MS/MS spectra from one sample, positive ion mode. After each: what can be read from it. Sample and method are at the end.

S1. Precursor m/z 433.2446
70.065: 999 C4H8N+
229.155: 919 C11H21N2O3+
86.097: 241 C5H12N+
120.081: 212 C8H10N+
177.103: 178 C10H13N2O+
159.092: 58 C10H11N2+
230.157: 53
229.132: 50
201.128: 42 C14H17O+
229.123: 42 C15H17O2+
71.069: 35
181.995: 35
315.908: 34
112.048: 33
What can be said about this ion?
Likely formula C22H32N4O5 ([M+H]+, ion C22H33N4O5+). Class: Polypeptides. Estimated probability 0.97. Retention 192 s.
Structure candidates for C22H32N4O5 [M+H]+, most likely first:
- 0.09 CCC(C)C(NC(=O)C1CCCN1C(=O)C(Cc1ccccc1)NC(=O)CN)C(=O)O (in silico)
- 0.04 CC(C)CC(NC(=O)C1CCCN1C(=O)C(Cc1ccccc1)NC(=O)CN)C(=O)O (in silico)
- 0.87 other

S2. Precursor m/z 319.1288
256.097: 999 C15H14NO3+ (CH5NO2 lost)
302.103: 625 C16H16NO5+ (NH3 lost)
188.071: 339 C11H10NO2+
166.086: 320 C9H12NO2+
148.076: 319 C9H10NO+
228.102: 263 C14H14NO2+ (C2H5NO3 lost)
214.086: 250 C13H12NO2+
284.092: 199 C16H14NO4+ (H2O + NH3 lost)
194.082: 163 C10H12NO3+
138.055: 71 C7H8NO2+
273.159: 65
257.101: 64
166.049: 57 C8H8NO3+
303.106: 51
247.138: 39
196.891: 35
What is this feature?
The ion is C16H19N2O5+. Estimated probability 0.98. Retention 209 s.

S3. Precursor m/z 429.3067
86.097: 999 C5H12N+
185.129: 263 C9H17N2O2+
157.134: 224 C8H17N2O+
389.230: 137
245.186: 74 C12H25N2O3+
70.066: 49 C4H8N+
199.181: 45 C11H23N2O+
411.288: 39
112.111: 34
Annotation?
Likely formula C21H40N4O5 ([M+H]+, ion C21H41N4O5+). Class: Polypeptides. Estimated probability 0.96. Retention 197 s.
Structure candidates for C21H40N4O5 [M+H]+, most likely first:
- 0.09 CC(C)CC(NC(=O)C(CC(C)C)NC(=O)C(CC(C)C)NC(=O)C(C)N)C(=O)O (in silico)
- 0.03 CCC(C)C(NC(=O)C(CC(C)C)NC(=O)C(CC(C)C)NC(=O)C(C)N)C(=O)O (in silico)
- 0.88 other

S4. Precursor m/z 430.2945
412.285: 999 C26H38NO3+ (H2O lost)
337.252: 814 C24H33O+ (C2H7NO3 lost)
319.242: 517 C24H31+
76.040: 506 C2H6NO2+
209.133: 408 C16H17+
227.144: 290 C16H19O+
158.081: 266 C7H12NO3+ (*C(C)CCC(=O)NCC(=O)O)
199.148: 259 C15H19+
430.297: 251 C26H40NO4+ (precursor)
213.164: 208 C16H21+
159.117: 207 C12H15+
107.085: 167 C8H11+
413.288: 154
227.179: 148 C17H23+
147.117: 143 C11H15+
109.101: 138 C8H13+
133.101: 135 C10H13+
95.086: 134 C7H11+
225.164: 130 C17H21+
185.132: 125 C14H17+
145.101: 121 C11H13+
93.070: 119 C7H9+
211.149: 118 C16H19+
81.070: 118 C6H9+
157.102: 116 C12H13+
241.195: 115 C18H25+
105.070: 110 C8H9+
338.256: 109
What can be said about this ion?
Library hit: glycocholic acid; C26H43NO6; [M+H-2H2O]+; CC(CCC(=O)NCC(=O)O)C1CCC2C3C(O)CC4CC(O)CCC4(C)C3CC(O)C12C. Class: Steroids and steroid derivatives. Retention 269 s.

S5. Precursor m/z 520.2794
86.097: 999 C5H12N+
173.129: 563 C8H17N2O2+
201.123: 298 C9H17N2O3+
70.066: 209 C4H8N+
150.058: 145 C5H12NO2S+
320.164: 83 C13H26N3O4S+
72.081: 71 C4H10N+
148.005: 68
207.080: 66
147.130: 46
448.444: 45
136.076: 43 C8H10NO+
229.061: 42
471.460: 40
297.151: 40
76.062: 38
187.883: 38
87.055: 37
Best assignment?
Likely formula C22H41N5O7S ([M+H]+, ion C22H42N5O7S+). Class: Polypeptides. Estimated probability 0.96. Retention 182 s.

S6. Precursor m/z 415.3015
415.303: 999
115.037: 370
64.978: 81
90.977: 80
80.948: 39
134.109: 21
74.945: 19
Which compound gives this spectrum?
No confident match or formula. Retention 387 s.

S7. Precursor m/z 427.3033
427.304: 999 C22H44NaO6+ (precursor)
115.037: 371 C3H8NaO3+
149.096: 40 C10H13O+
409.273: 19
119.085: 18 C9H11+
95.086: 18 C7H11+
335.257: 14
245.118: 14
223.149: 14
81.070: 14
135.118: 14
69.070: 13
125.023: 12
97.101: 12
161.132: 12
276.318: 11
Annotation?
Likely formula C22H44O6 ([M+Na]+, ion C22H44NaO6+). Estimated probability 0.93. Retention 379 s.

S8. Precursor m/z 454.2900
313.273: 999 C19H37O3+
62.060: 241 C2H8NO+
155.010: 196 C3H8O5P+
71.086: 74 C5H11+
85.101: 72 C6H13+
282.280: 62 C18H36NO+
343.036: 60
98.984: 55 H4O4P+
57.071: 53 C4H9+
122.088: 49
149.027: 45
80.993: 44
What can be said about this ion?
Lipid LPE 16:0 (C21H44NO7P, [M+H]+); chains and positions are not fixed. Estimated probability 0.90. Retention 370 s.

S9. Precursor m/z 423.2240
86.097: 999 C5H12N+
120.081: 303 C8H10N+
72.081: 69 C4H10N+
166.087: 65 C9H12NO2+
310.172: 60
70.066: 48 C4H8N+
258.146: 44
279.169: 41
80.026: 39
120.950: 34
244.078: 33
82.880: 30
Which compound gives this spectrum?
Likely formula C20H30N4O6 ([M+H]+, ion C20H31N4O6+). Class: Polypeptides. Estimated probability 0.98. Retention 181 s.

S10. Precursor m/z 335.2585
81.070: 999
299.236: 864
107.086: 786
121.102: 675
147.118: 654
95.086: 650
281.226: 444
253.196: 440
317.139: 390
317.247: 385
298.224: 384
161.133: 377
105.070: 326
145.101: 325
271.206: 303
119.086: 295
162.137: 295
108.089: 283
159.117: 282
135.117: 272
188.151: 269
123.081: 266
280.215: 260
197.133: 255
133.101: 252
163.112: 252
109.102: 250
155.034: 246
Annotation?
No confident match or formula. Retention 255 s.

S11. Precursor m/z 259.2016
86.097: 999 C5H12N+
146.118: 287 C7H16NO2+
162.092: 112
179.094: 69
175.006: 58
144.101: 58 C7H14NO2+
90.884: 53
Annotation?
Likely formula C13H26N2O3 ([M+H]+, ion C13H27N2O3+). Class: Carboxylic acids and derivatives. Estimated probability 0.94. Retention 190 s.
Structure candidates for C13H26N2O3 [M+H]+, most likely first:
- 0.27 Leu-leu-ome, COC(=O)C(CC(C)C)NC(=O)C(N)CC(C)C
- 0.05 methyl 2-(3-isopentylureido)-3-methylpentanoate, CCC(C)C(NC(=O)NCCC(C)C)C(=O)OC
- 0.03 CCC(C)C(NC(=O)C(N)CC(C)C)C(=O)OC (in silico)
- 0.65 other

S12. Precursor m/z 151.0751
151.076: 999 C9H11O2+ (precursor)
123.080: 304 C8H11O+ (CO lost)
95.086: 205 C7H11+ (C2O2 lost)
67.055: 63 C5H7+ (C4H4O2 lost)
105.070: 40 C8H9+ (CH2O2 lost)
93.070: 19 C7H9+ (C2H2O2 lost)
108.057: 18
124.084: 18
81.070: 16 C6H9+ (C3H2O2 lost)
69.034: 15 C4H5O+ (C5H6O lost)
55.055: 11 C4H7+ (C5H4O2 lost)
What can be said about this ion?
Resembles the [M+H]+ spectrum of 4-Methylcatechol (Cc1ccc(O)c(O)c1, m/z 125.0597); the precursor differs by +C2H2. Ion C9H11O2+, neutral C9H10O2. Probably C2H2 more (two carbons and a double bond); the site is not known. The link is tentative. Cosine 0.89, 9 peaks. Retention 258 s.

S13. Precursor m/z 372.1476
151.076: 999 C9H11O2+
126.022: 154 C2H8NO3S+
247.133: 141 C15H19O3+
229.123: 88 C15H17O2+
234.080: 83 C9H16NO4S+
152.079: 57
372.148: 54 C17H26NO6S+ (precursor)
222.080: 46 C8H16NO4S+
Best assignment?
Likely formula C17H25NO6S ([M+H]+, ion C17H26NO6S+). Class: Benzopyrans. Estimated probability 0.98. Retention 195 s.
Structure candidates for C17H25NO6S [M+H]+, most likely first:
- 0.20 Cc1c(O)cc2c(c1C)OC(C)(CCC(=O)NCCS(=O)(=O)O)CC2 (in silico)
- 0.80 other

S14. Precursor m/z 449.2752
120.081: 999 C8H10N+
86.097: 794 C5H12N+
143.118: 271 C7H15N2O+
279.170: 195 C15H23N2O3+
171.113: 69 C8H15N2O2+
177.103: 48 C10H13N2O+
313.867: 45
159.092: 44 C10H11N2+
70.066: 39
166.088: 39
283.862: 37
116.876: 37
76.077: 31
Annotation?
Likely formula C23H36N4O5 ([M+H]+, ion C23H37N4O5+). Class: Polypeptides. Estimated probability 0.98. Retention 211 s.

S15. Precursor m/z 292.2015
204.102: 999 C12H14NO2+ (C4H12N2 lost)
166.087: 744 C9H12NO2+
72.081: 484 C4H10N+
292.202: 330 C16H26N3O2+ (precursor)
147.044: 307 C9H7O2+
167.090: 228
275.175: 174 C16H23N2O2+ (NH3 lost)
274.120: 86
205.105: 82
221.129: 61 C12H17N2O2+ (C4H9N lost)
91.912: 58
211.752: 39
246.266: 38
78.030: 32
60.035: 31
What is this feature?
The ion is C16H26N3O2+. Estimated probability 0.99. Retention 181 s.
Structure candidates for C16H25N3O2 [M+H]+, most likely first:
- 0.13 NCCCCNCCCNC(=O)C=Cc1ccc(O)cc1 (in silico)
- 0.07 p-Coumaroyl spermidine, NCCCNCCCCNC(=O)C=Cc1ccc(O)cc1
- 0.80 other

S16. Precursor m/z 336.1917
143.118: 999 C7H15N2O+
86.097: 565 C5H12N+
120.081: 503 C8H10N+
166.086: 377 C9H12NO2+
171.113: 250 C8H15N2O2+
119.000: 39
174.049: 38
131.069: 34
130.009: 31
Which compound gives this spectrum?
Likely formula C17H25N3O4 ([M+H]+, ion C17H26N3O4+). Estimated probability 1.00. Retention 183 s.
Structure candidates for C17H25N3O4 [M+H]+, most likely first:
- 0.20 Gly-Leu-Phe, CC(C)CC(NC(=O)CN)C(=O)NC(Cc1ccccc1)C(=O)O
- 0.05 Leu-Gly-Phe, CC(C)CC(N)C(=O)NCC(=O)NC(Cc1ccccc1)C(=O)O
- 0.04 Val-Ala-Phe, CC(NC(=O)C(N)C(C)C)C(=O)NC(Cc1ccccc1)C(=O)O
- 0.71 other

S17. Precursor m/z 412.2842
337.253: 999 C24H33O+ (C2H5NO2 lost)
412.285: 952 C26H38NO3+ (precursor)
319.242: 652 C24H31+ (C2H7NO3 lost)
76.040: 649 C2H6NO2+
209.133: 447 C16H17+
227.143: 350 C16H19O+
158.081: 335 C7H12NO3+
213.164: 319 C16H21+
199.148: 245 C15H19+
159.117: 230 C12H15+
211.148: 202 C16H19+
227.179: 195 C17H23+
81.070: 195 C6H9+
185.133: 193 C14H17+
119.086: 180 C9H11+
169.101: 175 C13H13+
107.086: 174 C8H11+
295.242: 162 C22H31+
183.116: 159 C14H15+
145.101: 158 C11H13+
338.256: 157
157.101: 155 C12H13+
241.195: 150 C18H25+
147.117: 143 C11H15+
93.070: 142 C7H9+
121.101: 139 C9H13+
225.164: 139 C17H21+
105.070: 135 C8H9+
Which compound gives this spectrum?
The ion is C26H38NO3+. Class: Steroids and steroid derivatives. Estimated probability 0.99. Retention 270 s.

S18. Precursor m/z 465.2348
86.097: 999 C5H12N+
120.081: 791 C8H10N+
187.071: 229 C7H11N2O4+
166.087: 226 C9H12NO2+
136.076: 190 C8H10NO+
279.170: 189 C15H23N2O3+
141.066: 85 C6H9N2O2+
159.077: 84 C6H11N2O3+
165.091: 81 C10H13O2+
70.066: 80 C4H8N+
245.049: 73
72.081: 56 C4H10N+
201.123: 50 C9H17N2O3+
300.156: 49 C13H22N3O5+
84.045: 45 C4H6NO+
279.057: 41
315.782: 39
215.245: 37
242.900: 34
78.926: 31
Best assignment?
Likely formula C22H32N4O7 ([M+H]+, ion C22H33N4O7+). Class: Polypeptides. Estimated probability 0.98. Retention 182 s.

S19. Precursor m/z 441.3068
229.155: 999 C11H21N2O3+
70.066: 924 C4H8N+
86.097: 332 C5H12N+
185.165: 136 C10H21N2O+
72.081: 111 C4H10N+
213.160: 61 C11H21N2O2+
230.158: 59
120.081: 54 C8H10N+
229.133: 51 C14H17N2O+
215.139: 45 C10H19N2O3+
231.098: 32
204.199: 31
Annotation?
Likely formula C22H40N4O5 ([M+H]+, ion C22H41N4O5+). Estimated probability 0.97. Retention 183 s.
Structure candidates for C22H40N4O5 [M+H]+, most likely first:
- 0.13 CCC(C)C(N)C(=O)NC(C(=O)N1CCCC1C(=O)NC(C(=O)O)C(C)CC)C(C)C (in silico)
- 0.87 other

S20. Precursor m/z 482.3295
75.027: 999 C3H7S+
428.299: 583 C27H42NOS+ (3 H2O lost)
337.253: 294 C24H33O+
92.053: 260 C3H10NS+
319.242: 206 C24H31+
174.095: 163 C8H16NOS+
209.133: 138 C16H17+
90.977: 131
429.304: 131
213.164: 121 C16H21+
437.264: 92
446.310: 90 C27H44NO2S+ (2 H2O lost)
227.143: 76 C16H19O+
227.180: 75 C17H23+
199.148: 62 C15H19+
241.195: 51 C18H25+
109.102: 48
185.132: 47 C14H17+
159.117: 47 C12H15+
225.164: 46 C17H21+
What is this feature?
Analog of Met-CA (CSCCC(NC(=O)CCC(C)C1CCC2C3C(O)CC4CC(O)CCC4(C)C3CC(O)C12C)C(=O)O); mass difference -58.0055, -C2H2O2. Ion C27H48NO4S+, neutral C27H47NO4S. The formula is firmer than the structure. Retention 308 s.

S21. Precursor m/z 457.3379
86.097: 999 C5H12N+
185.165: 349 C10H21N2O+
213.160: 257 C11H21N2O2+
72.081: 207 C4H10N+
245.186: 165 C12H25N2O3+
199.181: 135 C11H23N2O+
227.175: 55 C12H23N2O2+
231.173: 51
70.065: 46 C4H8N+
132.102: 36
332.835: 34
325.379: 33
392.967: 32
63.051: 32
207.994: 31
Annotation?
Likely formula C23H44N4O5 ([M+H]+, ion C23H45N4O5+). Estimated probability 0.98. Retention 208 s.

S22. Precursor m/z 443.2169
177.055: 999 C10H9O3+
267.170: 387 C14H23N2O3+
145.029: 275 C9H5O2+
250.143: 107 C14H20NO3+
72.081: 98 C4H10N+
178.058: 37
Annotation?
The ion is C24H31N2O6+. Class: Cinnamic acids and derivatives. Estimated probability 0.95. Retention 217 s.

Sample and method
Species: Rattus norvegicus
Mass spectrometer: Q Exactive
Preparation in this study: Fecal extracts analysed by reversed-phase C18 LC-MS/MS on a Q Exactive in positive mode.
Material: feces
Treatment: prebiotic diet
Setting: chronic disruption of rhythms
Dataset: ONR Primary - Rat - fecal
MassIVE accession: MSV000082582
